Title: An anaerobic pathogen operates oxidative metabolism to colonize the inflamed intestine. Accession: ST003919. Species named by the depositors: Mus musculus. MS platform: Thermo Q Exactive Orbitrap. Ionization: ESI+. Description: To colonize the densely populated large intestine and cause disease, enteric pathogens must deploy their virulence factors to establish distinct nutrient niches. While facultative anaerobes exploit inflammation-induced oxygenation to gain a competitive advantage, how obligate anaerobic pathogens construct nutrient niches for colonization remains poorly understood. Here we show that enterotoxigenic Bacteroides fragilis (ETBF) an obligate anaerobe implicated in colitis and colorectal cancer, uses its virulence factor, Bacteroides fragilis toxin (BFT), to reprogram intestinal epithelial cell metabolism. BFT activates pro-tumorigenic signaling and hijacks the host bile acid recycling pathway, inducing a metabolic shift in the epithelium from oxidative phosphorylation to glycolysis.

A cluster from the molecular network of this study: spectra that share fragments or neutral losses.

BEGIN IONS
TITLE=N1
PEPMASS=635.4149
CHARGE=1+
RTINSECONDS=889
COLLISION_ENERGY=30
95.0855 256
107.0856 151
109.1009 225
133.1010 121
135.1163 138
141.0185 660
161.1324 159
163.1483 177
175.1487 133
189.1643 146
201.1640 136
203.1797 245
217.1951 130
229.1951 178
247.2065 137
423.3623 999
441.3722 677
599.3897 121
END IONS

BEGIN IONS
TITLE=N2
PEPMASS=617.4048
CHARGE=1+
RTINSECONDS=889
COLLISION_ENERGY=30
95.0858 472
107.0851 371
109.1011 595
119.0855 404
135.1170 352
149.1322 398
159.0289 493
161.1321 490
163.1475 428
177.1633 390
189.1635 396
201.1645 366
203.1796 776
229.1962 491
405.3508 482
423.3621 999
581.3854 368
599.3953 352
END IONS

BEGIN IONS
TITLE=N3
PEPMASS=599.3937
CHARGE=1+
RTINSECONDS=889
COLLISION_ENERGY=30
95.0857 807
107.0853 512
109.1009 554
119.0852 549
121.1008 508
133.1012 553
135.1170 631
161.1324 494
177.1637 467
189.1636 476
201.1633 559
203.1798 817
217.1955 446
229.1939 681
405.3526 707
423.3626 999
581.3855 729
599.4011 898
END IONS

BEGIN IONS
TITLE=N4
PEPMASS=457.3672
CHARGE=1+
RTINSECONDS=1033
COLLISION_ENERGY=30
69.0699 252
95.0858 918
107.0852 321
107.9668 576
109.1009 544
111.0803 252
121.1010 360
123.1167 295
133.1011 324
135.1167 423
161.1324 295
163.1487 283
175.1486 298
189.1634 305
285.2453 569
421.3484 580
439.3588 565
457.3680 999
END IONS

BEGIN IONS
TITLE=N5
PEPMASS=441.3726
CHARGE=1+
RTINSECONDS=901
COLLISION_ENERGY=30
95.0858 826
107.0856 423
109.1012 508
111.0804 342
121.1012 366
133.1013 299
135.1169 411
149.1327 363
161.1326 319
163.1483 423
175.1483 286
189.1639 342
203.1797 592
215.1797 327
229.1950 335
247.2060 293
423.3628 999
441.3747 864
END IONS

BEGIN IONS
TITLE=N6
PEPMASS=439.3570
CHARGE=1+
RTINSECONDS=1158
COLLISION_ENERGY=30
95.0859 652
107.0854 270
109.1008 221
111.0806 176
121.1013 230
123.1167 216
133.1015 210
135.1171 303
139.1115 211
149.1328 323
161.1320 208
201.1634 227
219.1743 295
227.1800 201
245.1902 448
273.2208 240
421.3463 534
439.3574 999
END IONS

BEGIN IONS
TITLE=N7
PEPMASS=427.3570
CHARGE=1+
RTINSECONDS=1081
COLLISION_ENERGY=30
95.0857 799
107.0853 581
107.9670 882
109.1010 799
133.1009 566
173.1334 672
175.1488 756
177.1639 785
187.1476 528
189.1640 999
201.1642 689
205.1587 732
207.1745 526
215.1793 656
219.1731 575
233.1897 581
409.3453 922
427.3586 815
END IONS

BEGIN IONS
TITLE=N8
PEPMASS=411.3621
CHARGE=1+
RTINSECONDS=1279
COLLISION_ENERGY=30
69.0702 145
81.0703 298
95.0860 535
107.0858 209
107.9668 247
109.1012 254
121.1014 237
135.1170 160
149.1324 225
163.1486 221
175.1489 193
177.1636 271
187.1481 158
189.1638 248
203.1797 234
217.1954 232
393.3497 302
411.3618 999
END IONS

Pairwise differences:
N5 to N3: +158.0211, +C6H6O5
N3 to N2: +18.0112, +H2O
N5 to N4: +15.9946, +O
N7 to N5: +14.0157, +CH2
N6 to N5: +2.0156, +H2
N8 to N5: +30.0105, +CH2O
N2 to N1: +18.0101, +H2O

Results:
N3: Fragment formulas: 581.3855 C36H53O6+, 423.3626 C30H47O+, 203.1798 C15H23+, 95.0857 C7H11+. [M+H]+ of C36H54O7; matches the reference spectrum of CC(=O)OCC1(C)C(OC(C)=O)CCC2(C)CC3CCC4C(=CC(=O)C5C(C)(C)C(OC(C)=O)CCC45C)CC3(C)CC21. Alternative with the same formula: CC(=O)OCC1(C)C(OC(C)=O)CCC2(C)CC3CCC4=C(CC(=O)C5C4(C)CCC(OC(C)=O)C5(C)C)CC3(C)CC21. Compound class: Organic acids and derivatives / Carboxylic acids and derivatives. Co-elutes with N2, which gives this ion as a fragment: possibly formed in the source.
N5: The ion is C30H49O2+. Class: Prenol lipids.
N2: Assigned ions: 423.3621 C30H47O+, 229.1962 C17H25+, 203.1796 C15H23+, 161.1321 C12H17+, 159.0289 C6H7O5+, 109.1011 C8H13+. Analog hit: a known compound | CC(=O)OCC1(C)C(OC(C)=O)CCC2(C)CC3CCC4C(=CC(=O)C5C(C)(C)C(OC(C)=O)CCC45C)CC3(C)CC21 | [M+H]+ | delta +18.0106 | +H2O. 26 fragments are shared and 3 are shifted. That gives C36H57O8+. Treat the relationship as a lead only.
N4: Main product ions: 439.3588 C30H47O2+, 135.1167 C10H15+, 133.1011 C10H13+, 121.1010 C9H13+, 109.1009 C8H13+, 95.0858 C7H11+. The ion is C30H49O3+.
N7: Fragment formulas: 189.1640 C14H21+, 95.0857 C7H11+. The ion is C29H47O2+.
N6: Fragments: 421.3463 C30H45O+, 95.0859 C7H11+. The ion is C30H47O2+.
N8: Main product ions: 177.1636 C13H21+, 95.0860 C7H11+, 81.0703 C6H9+. The ion is C29H47O+.
N1: The ion is C36H59O9+.
